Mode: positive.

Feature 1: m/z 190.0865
91.054|57 [C7H7+ (loss of C4H5NO2)]  117.070|22 [C9H9+ (loss of C2H3NO2)]  121.065|23 [C8H9O+ (loss of C3H3NO)]
129.070|11 [C10H9+ (loss of CH3NO2)]  134.097|18 [C9H12N+ (loss of C2O2)]  144.081|5 [C10H10N+ (loss of CH2O2)]
147.068|7 [C9H9NO+•]  149.024|21  162.092|34 [C10H12NO+ (loss of CO)]
190.086|100 [C11H12NO2+ (precursor)]
-> Ion formula C11H12NO2+; adduct and structure open. Eluted at 309 s.

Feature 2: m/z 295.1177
89.060|38 [C4H9O2+]  143.049|5 [C10H7O+ (loss of C5H12O5)]  149.024|100 [C8H5O3+ (loss of C7H14O3)]
161.060|17 [C10H9O2+ (loss of C5H10O4)]  189.055|18 [C11H9O3+ (loss of C4H10O3)]  207.065|28 [C11H11O4+ (loss of C4H8O2)]
231.102|5 [C14H15O3+ (loss of CH2O2 + H2O)]  277.108|5 [C15H17O5+ (loss of H2O)]  277.145|6
295.118|38 [C15H19O6+ (precursor)]
-> Ion formula C15H19O6+; adduct and structure open. Eluted at 310 s.

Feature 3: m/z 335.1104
109.065|5 [C7H9O+]  129.052|20 [C4H10NaO3+]  179.071|2 [C10H11O3+ (loss of C5H9NaO4)]
233.116|2  277.068|25 [C12H14NaO6+ (loss of C3H6O)]  303.133|2
303.170|3  317.140|2  317.175|3
335.111|100 [C15H20NaO7+ (precursor)]
-> C15H20NaO7+; most likely C15H20O7 as [M+Na]+. No structure assigned. Eluted at 310 s.

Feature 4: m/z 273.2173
81.070|5 [C6H9+ (loss of C8H20N2O3)]  95.086|5 [C7H11+ (loss of C7H18N2O3)]  114.128|100 [C7H16N+ (loss of C7H13NO3)]
154.159|56 [C10H20N+ (loss of C4H9NO3)]  196.170|10 [C12H22NO+ (loss of C2H7NO2)]  213.196|11 [C12H25N2O+ (loss of C2H4O2)]
255.116|5  256.191|6 [C14H26NO3+ (loss of NH3)]  273.219|21 [C14H29N2O3+ (precursor)]
-> C14H29N2O3+; most likely C14H28N2O3 as [M+H]+. No structure assigned. Likely class: Carboxylic acids and derivatives. Eluted at 313 s.

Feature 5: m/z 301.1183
107.087|7  168.175|9  227.119|7
237.102|9 [C15H13N2O+ (loss of CH2O2 + H2O)]  241.097|24 [C14H13N2O2+ (loss of C2H4O2)]  255.113|41 [C15H15N2O2+ (loss of CH2O2)]
259.108|19 [C14H15N2O3+ (loss of C2H2O)]  268.084|53 [C15H12N2O3+•]  283.108|100 [C16H15N2O3+ (loss of H2O)]
301.117|33 [C16H17N2O4+ (precursor)]
-> Ion formula C16H17N2O4+; adduct and structure open. Eluted at 314 s.

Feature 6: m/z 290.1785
93.070|24 [C7H9+ (loss of C7H19NO3S)]  95.086|44 [C7H11+ (loss of C7H17NO3S)]  113.096|33 [C7H13O+ (loss of C7H15NO2S)]
135.117|100 [C10H15+ (loss of C4H13NO3S)]  149.133|18 [C11H17+ (loss of C3H11NO3S)]  177.128|34 [C12H17O+ (loss of C2H11NO2S)]
195.138|18 [C12H19O2+ (loss of C2H9NOS)]  273.152|74 [C14H25O3S+ (loss of NH3)]  274.968|29
290.177|27 [C14H28NO3S+ (precursor)]
-> Ion formula C14H28NO3S+; adduct and structure open. Eluted at 315 s.

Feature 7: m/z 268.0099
137.060|9 [C8H9O2+ (loss of C3HNOS2)]  160.022|21 [C9H6NS+ (loss of C2H4O3S)]  164.983|9 [C8H5S2+ (loss of C3H5NO3)]
173.030|100 [C10H7NS+•]  203.994|15 [C10H6NS2+ (loss of CH2O2 + H2O)]  206.010|78 [C10H8NS2+ (loss of CH2O3)]
233.118|9  249.999|86 [C11H8NO2S2+ (loss of H2O)]  252.986|10 [C10H7NO3S2+•]
268.010|87 [C11H10NO3S2+ (precursor)]
-> C11H10NO3S2+; most likely C11H9NO3S2 as [M+H]+. No structure assigned. Eluted at 316 s.

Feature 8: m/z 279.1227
173.096|10 [C12H13O+ (loss of C3H6O4)]  191.070|13 [C11H11O3+ (loss of C4H8O2)]  191.107|21 [C12H15O2+ (loss of C3H4O3)]
193.086|9 [C11H13O3+ (loss of C4H6O2)]  215.107|11 [C14H15O2+ (loss of CH2O2 + H2O)]  219.102|10 [C13H15O3+ (loss of C2H4O2)]
233.118|100 [C14H17O3+ (loss of CH2O2)]  251.128|9 [C14H19O4+ (loss of CO)]  261.113|14 [C15H17O4+ (loss of H2O)]
279.123|95 [C15H19O5+ (precursor)]
-> Ion formula C15H19O5+; adduct and structure open. Eluted at 320 s.

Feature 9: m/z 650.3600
87.044|100 [C4H7O2+]  89.060|35 [C4H9O2+]  103.039|15 [C4H7O3+]
117.055|19 [C5H9O3+]  131.071|5 [C6H11O3+]  133.086|24 [C6H13O3+]
177.113|6 [C8H17O4+]
-> C27H56NO16+; most likely C27H52O16 as [M+NH4]+. No structure assigned. Eluted at 323 s.
Ranked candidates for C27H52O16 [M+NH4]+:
- 0.30 COC(=O)COCCOCCOCCOCCOCCOCCOCCOCCOCCOCCOCCOCC(=O)O
- 0.70 something else

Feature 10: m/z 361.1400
178.086|9 [C10H12NO2+ (loss of C8H9NO4)]  227.119|15 [C14H15N2O+ (loss of C4H6O5)]  255.113|43 [C15H15N2O2+ (loss of C3H6O4)]
273.124|100 [C15H17N2O3+ (loss of C3H4O3)]  283.108|39 [C16H15N2O3+ (loss of C2H6O3)]  301.118|51 [C16H17N2O4+ (loss of C2H4O2)]
315.132|12  333.145|18 [C17H21N2O5+ (loss of CO)]  343.127|14
361.136|32 [C18H21N2O6+ (precursor)]
-> C18H21N2O6+; most likely C18H20N2O6 as [M+H]+. No structure assigned. Eluted at 324 s.
Ranked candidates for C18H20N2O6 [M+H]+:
- 0.09 CC1=C(CCC(=O)O)C(=Cc2[nH]c(C=O)c(C)c2CCC(=O)O)NC1=O (in silico)
- 0.03 Cc1c(-c2[nH]c(C=O)c(CCC(=O)O)c2C)[nH]c(C=O)c1CCC(=O)O (in silico)
- 0.03 Cc1c(C=O)[nH]c(-c2[nH]c(C=O)c(C)c2CCC(=O)O)c1CCC(=O)O (in silico)
- 0.85 something else

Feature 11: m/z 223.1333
107.086|68 [C8H11+ (loss of C5H8O3)]  121.101|40 [C9H13+ (loss of C4H6O3)]  123.081|45 [C8H11O+ (loss of C5H8O2)]
145.101|35 [C11H13+ (loss of C2H6O3)]  163.112|100 [C11H15O+ (loss of C2H4O2)]  165.091|48 [C10H13O2+ (loss of C3H6O)]
167.071|45 [C9H11O3+ (loss of C4H8)]  181.123|59 [C11H17O2+ (loss of C2H2O)]  205.122|70 [C13H17O2+ (loss of H2O)]
223.133|95 [C13H19O3+ (precursor)]
-> Ion formula C13H19O3+; adduct and structure open. Eluted at 324 s.

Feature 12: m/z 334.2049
123.081|54 [C8H11O+]  133.101|64 [C10H13+]  151.112|58 [C10H15O+ (loss of C6H17NO3S)]
203.143|49 [C14H19O+ (loss of C2H13NO3S)]  221.154|80 [C14H21O2+ (loss of C2H11NO2S)]  257.138|55
271.136|55 [C14H23O3S+ (loss of C2H9NO)]  299.171|72  317.178|73 [C16H29O4S+ (loss of NH3)]
334.204|100 [C16H32NO4S+ (precursor)]
-> C16H32NO4S+; most likely C16H28O4S as [M+NH4]+. No structure assigned. Eluted at 332 s.

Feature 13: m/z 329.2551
154.159|72 [C10H20N+ (loss of C6H13N3O3)]  179.155|12 [C11H19N2+ (loss of C5H14N2O3)]  196.168|21
213.196|19 [C12H25N2O+ (loss of C4H8N2O2)]  238.192|10 [C13H24N3O+ (loss of C3H9NO2)]  242.212|11 [C14H28NO2+ (loss of C2H5N3O)]
256.191|16 [C14H26NO3+ (loss of C2H7N3)]  269.234|23 [C14H29N4O+ (loss of C2H4O2)]  312.228|10 [C16H30N3O3+ (loss of NH3)]
329.255|100 [C16H33N4O3+ (precursor)]
-> C16H33N4O3+; most likely C16H32N4O3 as [M+H]+. No structure assigned. Eluted at 344 s.

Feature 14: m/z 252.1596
80.050|5 [C5H6N+ (loss of C9H16O3)]  144.045|5  162.055|6
165.128|12 [C11H17O+ (loss of C3H5NO2)]  170.060|7  198.055|43
216.066|38  220.134|100 [C13H18NO2+ (loss of CH4O)]  234.077|24
252.160|94 [C14H22NO3+ (precursor)]
-> Ion formula C14H22NO3+; adduct and structure open. Eluted at 345 s.

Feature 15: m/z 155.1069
79.054|6 [C6H7+ (loss of C3H8O2)]  81.070|47 [C6H9+ (loss of C3H6O2)]  83.086|20 [C6H11+ (loss of C3H4O2)]
85.065|7 [C5H9O+ (loss of C4H6O)]  91.054|16 [C7H7+ (loss of C2H8O2)]  93.070|7 [C7H9+ (loss of C2H6O2)]
95.086|13 [C7H11+ (loss of C2H4O2)]  107.086|7 [C8H11+ (loss of CH4O2)]  109.101|100 [C8H13+ (loss of CH2O2)]
111.081|11 [C7H11O+ (loss of C2H4O)]
-> Ion formula C9H15O2+; adduct and structure open. Eluted at 347 s.

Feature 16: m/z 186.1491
91.054|27 [C7H7+ (loss of C3H13NO2)]  93.070|25 [C7H9+ (loss of C3H11NO2)]  95.086|81 [C7H11+ (loss of C3H9NO2)]
109.101|85 [C8H13+ (loss of C2H7NO2)]  119.086|53 [C9H11+ (loss of CH9NO2)]  134.097|17
136.112|9 [C9H14N+ (loss of CH6O2)]  137.096|100 [C9H13O+ (loss of CH7NO)]  154.123|35 [C9H16NO+ (loss of CH4O)]
186.149|100 [C10H20NO2+ (precursor)]
-> Level 3: related to the [M+H]+ ion of gabapentin, NCC1(CC(=O)O)CCCCC1, with +CH2 (+14.0157 Da). That gives C10H19NO2 ([M+H]+). The scaffold is a hypothesis. Eluted at 347 s.

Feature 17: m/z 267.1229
145.101|20 [C11H13+ (loss of C3H6O5)]  161.096|15 [C11H13O+ (loss of C3H6O4)]  165.055|15 [C9H9O3+ (loss of C5H10O2)]
189.128|16 [C13H17O+ (loss of CH2O4)]  193.050|17 [C10H9O4+ (loss of C4H10O)]  207.102|25 [C12H15O3+ (loss of C2H4O2)]
221.117|17 [C13H17O3+ (loss of CH2O2)]  249.113|100 [C14H17O4+ (loss of H2O)]  249.149|21
267.123|50 [C14H19O5+ (precursor)]
-> Ion formula C14H19O5+; adduct and structure open. Eluted at 353 s.

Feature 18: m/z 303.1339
215.083|5 [C12H11N2O2+ (loss of C4H8O2)]  229.099|5  229.134|10 [C14H17N2O+ (loss of C2H2O3)]
243.113|24 [C14H15N2O2+ (loss of C2H4O2)]  257.129|67 [C15H17N2O2+ (loss of CH2O2)]  285.123|100 [C16H17N2O3+ (loss of H2O)]
285.147|4  303.132|14 [C16H19N2O4+ (precursor)]
-> Ion formula C16H19N2O4+; adduct and structure open. Eluted at 354 s.

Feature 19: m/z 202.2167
86.097|25 [C5H12N+ (loss of C7H16O)]  100.112|7 [C6H14N+ (loss of C6H14O)]  128.107|20
142.159|100 [C9H20N+ (loss of C3H8O)]  160.133|6  170.118|24
184.206|5 [C12H26N+ (loss of H2O)]  202.217|78 [C12H28NO+ (precursor)]
-> Ion formula C12H28NO+; adduct and structure open. Eluted at 358 s.

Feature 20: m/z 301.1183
227.118|17 [C14H15N2O+ (loss of C2H2O3)]  240.089|9  241.097|20 [C14H13N2O2+ (loss of C2H4O2)]
255.113|100 [C15H15N2O2+ (loss of CH2O2)]  283.108|22 [C16H15N2O3+ (loss of H2O)]  301.117|12 [C16H17N2O4+ (precursor)]
-> Ion formula C16H17N2O4+; adduct and structure open. Eluted at 358 s.

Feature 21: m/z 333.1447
227.119|10 [C14H15N2O+ (loss of C3H6O4)]  240.089|6  241.097|39 [C14H13N2O2+ (loss of C3H8O3)]
255.113|100 [C15H15N2O2+ (loss of C2H6O3)]  283.108|61 [C16H15N2O3+ (loss of CH6O2)]  287.103|11 [C15H15N2O4+ (loss of C2H6O)]
301.118|48 [C16H17N2O4+ (loss of CH4O)]
-> C17H21N2O5+; most likely C17H20N2O5 as [M+H]+. No structure assigned. Eluted at 359 s.

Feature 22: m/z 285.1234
187.123|6 [C12H15N2+ (loss of C4H2O3)]  188.107|5 [C12H14NO+ (loss of C4H3NO2)]  215.118|12 [C13H15N2O+ (loss of C3H2O2)]
243.113|100 [C14H15N2O2+ (loss of C2H2O)]  285.124|44 [C16H17N2O3+ (precursor)]
-> Ion formula C16H17N2O3+; adduct and structure open. Eluted at 367 s.

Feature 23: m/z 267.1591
107.086|38 [C8H11+ (loss of C7H12O4)]  119.086|38 [C9H11+ (loss of C6H12O4)]  147.081|34 [C10H11O+ (loss of C5H12O3)]
151.076|47 [C9H11O2+ (loss of C6H12O2)]  163.112|100 [C11H15O+ (loss of C4H8O3)]  165.091|44 [C10H13O2+ (loss of C5H10O2)]
193.086|75 [C11H13O3+ (loss of C4H10O)]  231.138|49 [C15H19O2+ (loss of 2 H2O)]  249.149|95 [C15H21O3+ (loss of H2O)]
267.159|73 [C15H23O4+ (precursor)]
-> Level 3: related to the [M+H]+ ion of Damsin, C=C1C(=O)OC2C1CCC(C)C1CCC(=O)C12C, with +H2O (+18.0106 Da). That gives C15H23O4+. The scaffold is a hypothesis. Eluted at 368 s.

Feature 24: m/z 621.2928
122.060|13 [C7H8NO+]  245.129|39 [C14H17N2O2+]  257.129|15 [C15H17N2O2+]
285.123|14 [C16H17N2O3+]  299.139|39 [C17H19N2O3+]  301.154|81 [C17H21N2O3+]
303.134|26 [C16H19N2O4+]  304.142|36 [C16H20N2O4+•]  500.240|29 [C26H34N3O7+ (loss of C7H7NO)]
621.294|100 [C33H41N4O8+ (precursor)]
-> C33H41N4O8+; most likely C33H40N4O8 as [M+H]+. No structure assigned. Eluted at 370 s.

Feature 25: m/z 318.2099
81.070|36 [C6H9+]  93.070|28 [C7H9+]  95.086|35 [C7H11+]
109.101|26 [C8H13+]  121.101|35 [C9H13+ (loss of C7H19NO3S)]  163.148|100 [C12H19+ (loss of C4H13NO3S)]
187.148|29 [C14H19+ (loss of C2H13NO3S)]  205.159|41 [C14H21O+ (loss of C2H11NO2S)]  283.173|35 [C16H27O2S+ (loss of H2O + NH3)]
301.183|100 [C16H29O3S+ (loss of NH3)]
-> Ion formula C16H32NO3S+; adduct and structure open. Eluted at 376 s.

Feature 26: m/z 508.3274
81.070|3 [C6H9+]  89.060|2  93.070|4 [C7H9+]
109.065|3 [C7H9O+]  110.097|53 [C7H12N+]  416.316|4 [C26H42NO3+ (loss of C2H4O4)]
434.328|11 [C26H44NO4+ (loss of C2H2O3)]  472.306|15 [C28H42NO5+ (loss of 2 H2O)]  490.317|54 [C28H44NO6+ (loss of H2O)]
508.328|100 [C28H46NO7+ (precursor)]
-> Ion formula C28H46NO7+; adduct and structure open. Eluted at 376 s.

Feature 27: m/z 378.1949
81.070|48 [C6H9+]  95.086|99 [C7H11+]  161.133|100 [C12H17+]
169.105|27 [C10H17S+]  179.143|82 [C12H19O+ (loss of C5H13NO5S)]  229.126|28 [C12H21O2S+ (loss of C5H11NO4)]
273.116|40 [C13H21O4S+ (loss of C4H11NO2)]  283.154|44 [C15H23O5+ (loss of C2H9NOS)]  361.168|80 [C17H29O6S+ (loss of NH3)]
378.194|36 [C17H32NO6S+ (precursor)]
-> Best ion formula, uncertain: C17H32NO6S+. Eluted at 377 s.

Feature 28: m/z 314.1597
107.086|43 [C8H11+]  113.023|100 [C5H5O3+]  124.112|7 [C8H14N+ (loss of C7H10O6)]
135.081|10 [C9H11O+ (loss of C6H13NO5)]  152.107|13 [C9H14NO+ (loss of C6H10O5)]  153.091|9 [C9H13O2+ (loss of C6H11NO4)]
184.134|27 [C10H18NO2+ (loss of C5H6O4)]  232.097|8 [C13H14NO3+ (loss of C2H10O3)]  282.134|15 [C14H20NO5+ (loss of CH4O)]
296.149|33 [C15H22NO5+ (loss of H2O)]
-> Ion formula C15H24NO6+; adduct and structure open. Likely class: Fatty Acyls. Eluted at 379 s.

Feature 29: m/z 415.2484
95.049|11 [C6H7O+]  109.101|13 [C8H13+]  119.086|7 [C9H11+]
121.101|8 [C9H13+]  125.060|19 [C7H9O2+]  151.076|11 [C9H11O2+]
163.112|34 [C11H15O+]  181.123|25 [C11H17O2+]  250.157|19 [C15H22O3+•]
251.164|100 [C15H23O3+ (loss of C10H12O2)]
-> Ion formula C25H35O5+; adduct and structure open. Eluted at 380 s.

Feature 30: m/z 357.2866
81.070|11 [C6H9+]  95.086|11 [C7H11+]  107.086|8 [C8H11+]
154.159|30 [C10H20N+]  179.155|10 [C11H19N2+ (loss of C7H18N2O3)]  210.186|15 [C13H24NO+ (loss of C5H13N3O2)]
252.208|13 [C14H26N3O+ (loss of C4H11NO2)]  270.207|22 [C15H28NO3+ (loss of C3H9N3)]  297.264|10 [C16H33N4O+ (loss of C2H4O2)]
357.287|100 [C18H37N4O3+ (precursor)]
-> Best ion formula, uncertain: C18H37N4O3+. Eluted at 382 s.

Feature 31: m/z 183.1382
81.070|17 [C6H9+ (loss of C5H10O2)]  85.065|94 [C5H9O+ (loss of C6H10O)]  93.070|100 [C7H9+ (loss of C4H10O2)]
105.070|19 [C8H9+ (loss of C3H10O2)]  107.086|20 [C8H11+ (loss of C3H8O2)]  123.081|22 [C8H11O+ (loss of C3H8O)]
123.117|21 [C9H15+ (loss of C2H4O2)]  125.096|67 [C8H13O+ (loss of C3H6O)]  133.101|78 [C10H13+ (loss of CH6O2)]
151.112|39 [C10H15O+ (loss of CH4O)]
-> Ion formula C11H19O2+; adduct and structure open. Eluted at 390 s.

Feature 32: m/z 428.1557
89.060|8 [C4H9O2+]  99.008|44 [C4H3O3+]  149.024|27 [C8H5O3+]
157.050|100 [C7H9O4+]
-> C19H26NO10+; most likely C19H22O10 as [M+NH4]+. No structure assigned. Another ion of the same compound would help confirm this. Eluted at 393 s.

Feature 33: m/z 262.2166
81.070|7 [C6H9+ (loss of C11H19NO)]  91.054|9 [C7H7+ (loss of C10H21NO)]  114.128|7 [C7H16N+ (loss of C10H12O)]
119.086|14 [C9H11+ (loss of C8H17NO)]  143.086|8 [C11H11+ (loss of C6H17NO)]  145.101|8 [C11H13+ (loss of C6H15NO)]
147.081|22 [C10H11O+ (loss of C7H17N)]  149.096|49 [C10H13O+ (loss of C7H15N)]  220.207|12 [C15H26N+ (loss of C2H2O)]
262.217|100 [C17H28NO+ (precursor)]
-> Ion formula C17H28NO+; adduct and structure open. Eluted at 394 s.

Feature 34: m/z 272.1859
81.070|19 [C6H9+ (loss of C8H17NO4)]  86.060|23  104.071|24
109.101|57 [C8H13+ (loss of C6H13NO4)]  137.096|41 [C9H13O+ (loss of C5H13NO3)]  154.123|100 [C9H16NO+ (loss of C5H10O3)]
169.123|23 [C10H17O2+ (loss of C4H9NO2)]  223.134|19 [C13H19O3+ (loss of CH7NO)]  237.149|19 [C14H21O3+ (loss of H2O + NH3)]
241.144|28 [C13H21O4+ (loss of CH5N)]
-> Ion formula C14H26NO4+; adduct and structure open. Eluted at 398 s.

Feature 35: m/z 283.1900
149.096|20 [C10H13O+ (loss of C6H14O3)]  151.076|75 [C9H11O2+ (loss of C7H16O2)]  189.128|24 [C13H17O+ (loss of C3H10O3)]
205.159|17 [C14H21O+ (loss of C2H6O3)]  207.138|32 [C13H19O2+ (loss of C3H8O2)]  209.118|16 [C12H17O3+ (loss of C4H10O)]
219.175|25 [C15H23O+ (loss of CH2O2 + H2O)]  247.170|16 [C16H23O2+ (loss of 2 H2O)]  251.165|50 [C15H23O3+ (loss of CH4O)]
265.180|100 [C16H25O3+ (loss of H2O)]
-> C16H27O4+; most likely C16H26O4 as [M+H]+. No structure assigned. Eluted at 399 s.

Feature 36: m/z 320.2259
81.070|16 [C6H9+]  95.086|23 [C7H11+]  109.101|23 [C8H13+]
133.101|15 [C10H13+ (loss of C6H21NO3S)]  165.164|17 [C12H21+ (loss of C4H13NO3S)]  189.164|35 [C14H21+ (loss of C2H13NO3S)]
207.175|38 [C14H23O+ (loss of C2H11NO2S)]  285.188|100 [C16H29O2S+ (loss of H2O + NH3)]  303.199|27 [C16H31O3S+ (loss of NH3)]
320.226|16 [C16H34NO3S+ (precursor)]
-> C16H34NO3S+; most likely C16H30O3S as [M+NH4]+. No structure assigned. Eluted at 400 s.

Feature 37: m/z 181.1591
83.049|27 [C5H7O+ (loss of C7H14)]  93.070|49 [C7H9+ (loss of C5H12O)]  107.086|66 [C8H11+ (loss of C4H10O)]
121.065|36  121.101|100 [C9H13+ (loss of C3H8O)]  123.081|75 [C8H11O+ (loss of C4H10)]
125.060|58  135.081|38  135.117|46 [C10H15+ (loss of C2H6O)]
163.112|86
-> Ion formula C12H21O+; adduct and structure open. Eluted at 406 s.

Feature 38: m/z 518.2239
89.060|8 [C4H9O2+]  113.023|20 [C5H5O3+]  149.024|100 [C8H5O3+]
157.050|69 [C7H9O4+]  171.065|47 [C8H11O4+]  175.060|14 [C7H11O5+]
207.066|35 [C11H11O4+]  247.118|15 [C11H19O6+]  295.117|13 [C15H19O6+]
425.145|8 [C20H25O10+ (loss of C3H11NO2)]
-> C23H36NO12+; most likely C23H32O12 as [M+NH4]+. No structure assigned. Eluted at 409 s.

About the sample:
Source given for the study: environmental samples
Mass spectrometer: Q Exactive
Setting: coral reef, Moorea
Extract: solid-phase extraction (PPL)
Material: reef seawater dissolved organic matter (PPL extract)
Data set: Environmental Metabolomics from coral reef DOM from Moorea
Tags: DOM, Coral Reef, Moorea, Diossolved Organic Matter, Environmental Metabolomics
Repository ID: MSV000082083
